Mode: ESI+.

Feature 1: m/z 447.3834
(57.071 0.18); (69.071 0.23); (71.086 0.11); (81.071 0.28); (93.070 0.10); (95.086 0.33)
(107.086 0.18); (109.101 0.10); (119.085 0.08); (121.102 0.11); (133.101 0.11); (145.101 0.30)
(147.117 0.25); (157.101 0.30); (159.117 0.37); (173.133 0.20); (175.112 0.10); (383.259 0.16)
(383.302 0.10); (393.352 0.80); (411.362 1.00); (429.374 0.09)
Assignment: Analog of cholestan-6-oxo-3,5-diol (LMST01010126) (CC(C)CCCC(C)C1CCC2C3CC(=O)C4(O)CC(O)CCC4(C)C3CCC12C); mass difference +28.0313, +C2H4. That gives C29H50O3 ([M+H]+). Treat the relationship as a lead only. RT = 6.5 min.
Peaks:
- m/z 429.374 C29H49O2+ loss of H2O
- m/z 411.362 C29H47O+ loss of 2 H2O
- m/z 393.352 C29H45+ loss of 3 H2O
- m/z 175.112 C12H15O+
- m/z 173.133 C13H17+
- m/z 159.117 C12H15+
- m/z 157.101 C12H13+
- m/z 147.117 C11H15+
- m/z 145.101 C11H13+
- m/z 133.101 C10H13+
- m/z 121.102 C9H13+
- m/z 119.085 C9H11+
- m/z 109.101 C8H13+
- m/z 107.086 C8H11+
- m/z 95.086 C7H11+
- m/z 93.070 C7H9+
- m/z 81.071 C6H9+
- m/z 71.086 C5H11+
- m/z 69.071 C5H9+
- m/z 57.071 C4H9+

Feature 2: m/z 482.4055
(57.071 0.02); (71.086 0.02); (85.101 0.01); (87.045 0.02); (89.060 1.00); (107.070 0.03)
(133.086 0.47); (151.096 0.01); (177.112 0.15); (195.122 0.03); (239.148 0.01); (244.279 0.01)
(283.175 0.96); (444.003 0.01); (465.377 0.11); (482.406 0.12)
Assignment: Likely formula C25H52O7 ([M+NH4]+, ion C25H56NO7+). Likely class: Organooxygen compounds. (p = 0.92). RT = 6.6 min.
Peaks:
- m/z 482.406 C25H56NO7+ precursor
- m/z 283.175 C12H27O7+ loss of C13H29N
Ranked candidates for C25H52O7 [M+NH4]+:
- CCCCCCCCCCCCCOCCOCCOCCOCCOCCOCCO (28%)
- CCCCCCCCCCCC(C)OCCOCCOCCOCCOCCOCCO (in silico) (6%)
- not listed (66%)

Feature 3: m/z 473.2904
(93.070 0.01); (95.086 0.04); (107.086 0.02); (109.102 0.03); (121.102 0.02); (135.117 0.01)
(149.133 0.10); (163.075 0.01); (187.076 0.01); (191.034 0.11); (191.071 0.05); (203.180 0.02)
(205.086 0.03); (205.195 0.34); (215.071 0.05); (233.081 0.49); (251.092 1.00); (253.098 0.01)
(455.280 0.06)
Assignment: Ion formula C28H41O6+; adduct and structure open. Likely class: Prenol lipids. (p = 0.99). RT = 6.6 min.
Peaks:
- m/z 455.280 C28H39O5+ loss of H2O
- m/z 251.092 C13H15O5+
- m/z 233.081 C13H13O4+
- m/z 215.071 C13H11O3+
- m/z 205.195 C15H25+
- m/z 191.071 C11H11O3+
- m/z 191.034 C10H7O4+
- m/z 149.133 C11H17+

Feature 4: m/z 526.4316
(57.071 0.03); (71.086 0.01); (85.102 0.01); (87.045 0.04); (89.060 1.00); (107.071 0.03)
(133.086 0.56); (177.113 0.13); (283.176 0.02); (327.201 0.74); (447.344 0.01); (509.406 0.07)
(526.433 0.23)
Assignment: Likely formula C27H56O8 ([M+NH4]+, ion C27H60NO8+). (p = 0.99). RT = 6.7 min.
Peaks:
- m/z 526.433 C27H60NO8+ precursor
- m/z 509.406 C27H57O8+ loss of NH3
- m/z 327.201 C14H31O8+ loss of C13H29N
Ranked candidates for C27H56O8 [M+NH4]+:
- CCCCCCCCCCCCCOCCOCCOCCOCCOCCOCCOCCO (19%)
- CCCCCCCCCCCC(C)OCCOCCOCCOCCOCCOCCOCCO (in silico) (10%)
- not listed (71%)

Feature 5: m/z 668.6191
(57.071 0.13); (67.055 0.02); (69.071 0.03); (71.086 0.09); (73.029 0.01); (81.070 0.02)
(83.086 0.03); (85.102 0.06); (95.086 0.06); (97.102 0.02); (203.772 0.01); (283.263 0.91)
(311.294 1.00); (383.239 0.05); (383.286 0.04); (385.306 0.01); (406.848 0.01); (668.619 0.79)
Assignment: Ion formula probably C41H82NO5+. RT = 6.8 min.
Peaks:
- m/z 668.619 C41H82NO5+ precursor
- m/z 311.294 C20H39O2+
- m/z 283.263 C18H35O2+
- m/z 95.086 C7H11+
- m/z 85.102 C6H13+
- m/z 71.086 C5H11+
- m/z 57.071 C4H9+

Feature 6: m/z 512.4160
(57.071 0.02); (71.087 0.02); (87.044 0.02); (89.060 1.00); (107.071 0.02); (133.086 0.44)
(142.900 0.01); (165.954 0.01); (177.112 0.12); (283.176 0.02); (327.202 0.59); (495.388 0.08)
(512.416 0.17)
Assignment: Likely formula C26H54O8 ([M+NH4]+, ion C26H58NO8+). Likely class: Organooxygen compounds. (p = 0.96). RT = 7.1 min.
Peaks:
- m/z 512.416 C26H58NO8+ precursor
- m/z 495.388 C26H55O8+ loss of NH3
- m/z 327.202 C14H31O8+ loss of C12H27N
- m/z 177.112 C8H17O4+
- m/z 133.086 C6H13O3+
- m/z 89.060 C4H9O2+
Ranked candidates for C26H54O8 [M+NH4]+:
- Dodecylheptaglycol, CCCCCCCCCCCCOCCOCCOCCOCCOCCOCCOCCO (30%)
- CCCCCCCCCCC(C)OCCOCCOCCOCCOCCOCCOCCO (in silico) (5%)
- not listed (65%)

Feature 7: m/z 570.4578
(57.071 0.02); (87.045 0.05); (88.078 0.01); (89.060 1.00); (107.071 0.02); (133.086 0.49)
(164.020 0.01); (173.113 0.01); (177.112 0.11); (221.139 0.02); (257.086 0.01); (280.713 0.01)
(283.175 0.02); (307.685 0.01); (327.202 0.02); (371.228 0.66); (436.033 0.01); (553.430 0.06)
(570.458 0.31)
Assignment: Likely formula C29H60O9 ([M+NH4]+, ion C29H64NO9+). (p = 0.95). RT = 7.2 min.
Peaks:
- m/z 570.458 C29H64NO9+ precursor
- m/z 553.430 C29H61O9+ loss of NH3
- m/z 371.228 C16H35O9+ loss of C13H29N
- m/z 177.112 C8H17O4+
- m/z 133.086 C6H13O3+
- m/z 89.060 C4H9O2+
- m/z 87.045 C4H7O2+
Ranked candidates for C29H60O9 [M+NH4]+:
- CCCCCCCCCCCC(C)OCCOCCOCCOCCOCCOCCOCCOCCO (26%)
- CCCCCCCCCCCCCOCCOCCOCCOCCOCCOCCOCCOCCO (14%)
- CCCCCCCCCCC(CC)OCCOCCOCCOCCOCCOCCOCCOCCO (in silico) (4%)
- CCCCCCC(CCCCCC)OCCOCCOCCOCCOCCOCCOCCOCCO (in silico) (3%)
- not listed (53%)

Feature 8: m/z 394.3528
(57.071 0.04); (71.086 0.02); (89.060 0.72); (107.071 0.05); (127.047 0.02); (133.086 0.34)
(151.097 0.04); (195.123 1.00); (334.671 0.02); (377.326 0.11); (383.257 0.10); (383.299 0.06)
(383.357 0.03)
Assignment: Likely formula C21H44O5 ([M+NH4]+, ion C21H48NO5+). Likely class: Organooxygen compounds. (p = 0.95). RT = 7.5 min.
Peaks:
- m/z 377.326 C21H45O5+ loss of NH3
- m/z 195.123 C8H19O5+ loss of C13H29N
- m/z 107.071 C4H11O3+
Ranked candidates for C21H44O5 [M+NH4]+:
- 2-[2-[2-(2-tridecoxyethoxy)ethoxy]ethoxy]ethanol, CCCCCCCCCCCCCOCCOCCOCCOCCO (30%)
- 2-[2-[2-[2-(11-methyldodecoxy)ethoxy]ethoxy]ethoxy]ethanol, CC(C)CCCCCCCCCCOCCOCCOCCOCCO (5%)
- not listed (65%)

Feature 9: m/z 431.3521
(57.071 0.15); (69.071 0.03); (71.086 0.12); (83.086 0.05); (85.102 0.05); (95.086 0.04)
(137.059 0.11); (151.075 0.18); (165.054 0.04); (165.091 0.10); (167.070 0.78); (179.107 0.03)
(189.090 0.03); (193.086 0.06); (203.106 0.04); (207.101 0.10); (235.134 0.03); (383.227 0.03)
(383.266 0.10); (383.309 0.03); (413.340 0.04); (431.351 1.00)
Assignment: Ion formula C28H47O3+; adduct and structure open. (p = 0.99). RT = 7.6 min.
Peaks:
- m/z 431.351 C28H47O3+ precursor
- m/z 207.101 C12H15O3+
- m/z 193.086 C11H13O3+
- m/z 179.107 C11H15O2+
- m/z 167.070 C9H11O3+
- m/z 165.091 C10H13O2+
- m/z 165.054 C9H9O3+
- m/z 151.075 C9H11O2+
- m/z 137.059 C8H9O2+
- m/z 95.086 C7H11+
- m/z 85.102 C6H13+
- m/z 83.086 C6H11+
- m/z 71.086 C5H11+
- m/z 69.071 C5H9+
- m/z 57.071 C4H9+

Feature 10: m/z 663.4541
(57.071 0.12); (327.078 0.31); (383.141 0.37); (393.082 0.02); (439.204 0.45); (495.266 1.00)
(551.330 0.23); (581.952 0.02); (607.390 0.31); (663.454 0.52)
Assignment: Unknown. RT = 8.2 min

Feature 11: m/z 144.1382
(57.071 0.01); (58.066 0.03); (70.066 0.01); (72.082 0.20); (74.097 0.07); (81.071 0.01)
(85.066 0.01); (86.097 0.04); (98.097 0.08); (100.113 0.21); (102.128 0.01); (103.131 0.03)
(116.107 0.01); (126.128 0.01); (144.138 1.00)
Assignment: Likely formula C8H17NO ([M+H]+, ion C8H18NO+). (p = 0.92). RT = 8.4 min.
Peaks:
- m/z 144.138 C8H18NO+ precursor
- m/z 116.107 C6H14NO+ loss of C2H4
- m/z 102.128 C6H16N+ loss of C2H2O
- m/z 100.113 C6H14N+ loss of C2H4O
- m/z 98.097 C6H12N+ loss of C2H6O
- m/z 86.097 C5H12N+ loss of C3H6O
- m/z 74.097 C4H12N+ loss of C4H6O
- m/z 72.082 C4H10N+ loss of C4H8O
- m/z 58.066 C3H8N+ loss of C5H10O
- m/z 57.071 C4H9+ loss of C4H9NO
Ranked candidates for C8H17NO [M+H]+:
- 3-(diethylamino)butan-2-one, CCN(CC)C(C)C(C)=O (26%)
- not listed (74%)

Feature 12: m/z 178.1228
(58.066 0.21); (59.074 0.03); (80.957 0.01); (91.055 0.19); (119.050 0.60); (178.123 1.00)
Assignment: Ion formula C11H16NO+; adduct and structure open. (p = 1.00). RT = 8.5 min.
Peaks:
- m/z 178.123 C11H16NO+ precursor
- m/z 119.050 C8H7O+ loss of C3H9N
- m/z 91.055 C7H7+ loss of C4H9NO
- m/z 58.066 C3H8N+ loss of C8H8O
Ranked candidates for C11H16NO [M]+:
- (3-formylphenyl)methyl-trimethylazanium, C[N+](C)(C)Cc1cccc(C=O)c1 (34%)
- (2-formylphenyl)methyl-trimethylazanium, C[N+](C)(C)Cc1ccccc1C=O (27%)
- trimethyl(phenacyl)azanium, C[N+](C)(C)CC(=O)c1ccccc1 (16%)
- (4-formylphenyl)methyl-trimethylazanium, C[N+](C)(C)Cc1ccc(C=O)cc1 (4%)
- not listed (19%)

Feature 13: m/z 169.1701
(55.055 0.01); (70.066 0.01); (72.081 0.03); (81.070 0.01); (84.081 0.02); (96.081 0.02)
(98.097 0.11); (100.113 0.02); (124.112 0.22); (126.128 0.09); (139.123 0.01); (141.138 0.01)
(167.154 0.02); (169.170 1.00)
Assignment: Likely formula C10H20N2 ([M+H]+, ion C10H21N2+). (p = 0.89). RT = 8.5 min.
Peaks:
- m/z 169.170 C10H21N2+ precursor
- m/z 141.138 C8H17N2+ loss of C2H4
- m/z 139.123 C8H15N2+ loss of C2H6
- m/z 126.128 C8H16N+ loss of C2H5N
- m/z 124.112 C8H14N+ loss of C2H7N
- m/z 100.113 C6H14N+ loss of C4H7N
- m/z 98.097 C6H12N+ loss of C4H9N
- m/z 96.081 C6H10N+ loss of C4H11N
- m/z 84.081 C5H10N+ loss of C5H11N
- m/z 81.070 C6H9+ loss of C4H12N2
- m/z 72.081 C4H10N+ loss of C6H11N
- m/z 70.066 C4H8N+ loss of C6H13N

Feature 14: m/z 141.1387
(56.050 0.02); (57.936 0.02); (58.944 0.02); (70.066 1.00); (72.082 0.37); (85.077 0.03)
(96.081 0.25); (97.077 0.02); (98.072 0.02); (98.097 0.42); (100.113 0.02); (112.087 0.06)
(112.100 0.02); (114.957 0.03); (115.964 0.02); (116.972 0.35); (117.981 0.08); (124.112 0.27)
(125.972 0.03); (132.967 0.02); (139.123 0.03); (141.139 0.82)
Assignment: Ion formula C8H17N2+; adduct and structure open. (p = 0.99). RT = 8.5 min.
Peaks:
- m/z 141.139 C8H17N2+ precursor
- m/z 124.112 C8H14N+ loss of NH3
- m/z 98.097 C6H12N+ loss of C2H5N
- m/z 96.081 C6H10N+ loss of C2H7N
- m/z 72.082 C4H10N+ loss of C4H7N
- m/z 70.066 C4H8N+ loss of C4H9N

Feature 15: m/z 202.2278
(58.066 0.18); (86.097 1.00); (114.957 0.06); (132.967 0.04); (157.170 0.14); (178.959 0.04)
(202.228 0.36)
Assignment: Ion formula C11H28N3+; adduct and structure open. (p = 1.00). RT = 8.5 min.
Peaks:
- m/z 202.228 C11H28N3+ precursor
- m/z 157.170 C9H21N2+ loss of C2H7N
- m/z 86.097 C5H12N+ loss of C6H16N2
- m/z 58.066 C3H8N+ loss of C8H20N2
Ranked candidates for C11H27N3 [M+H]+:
- 2,6,10-Trimethyl-2,6,10-triazaundecane, CN(C)CCCN(C)CCCN(C)C (37%)
- not listed (63%)

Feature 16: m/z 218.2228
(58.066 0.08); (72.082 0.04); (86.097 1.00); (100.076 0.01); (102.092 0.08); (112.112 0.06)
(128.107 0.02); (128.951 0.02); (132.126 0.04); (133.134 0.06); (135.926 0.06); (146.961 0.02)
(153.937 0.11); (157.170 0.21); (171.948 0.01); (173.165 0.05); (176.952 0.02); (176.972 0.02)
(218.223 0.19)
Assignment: Likely formula C11H27N3O ([M+H]+, ion C11H28N3O+). (p = 0.90). RT = 8.5 min.
Peaks:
- m/z 218.223 C11H28N3O+ precursor
- m/z 173.165 C9H21N2O+ loss of C2H7N
- m/z 157.170 C9H21N2+ loss of C2H7NO
- m/z 133.134 C6H17N2O+ loss of C5H11N
- m/z 112.112 C7H14N+ loss of C4H14N2O
- m/z 102.092 C5H12NO+ loss of C6H16N2
- m/z 86.097 C5H12N+ loss of C6H16N2O
- m/z 58.066 C3H8N+ loss of C8H20N2O

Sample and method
Organism: Eucalyptus camaldulensis
Acquired on: Q Exactive
Material: leaves
Extract: ethyl acetate (100%)
Method: Q Exactive, reverse phase C18, ESI positive
Study: sdiv ecometabolomics toydataset
Accession: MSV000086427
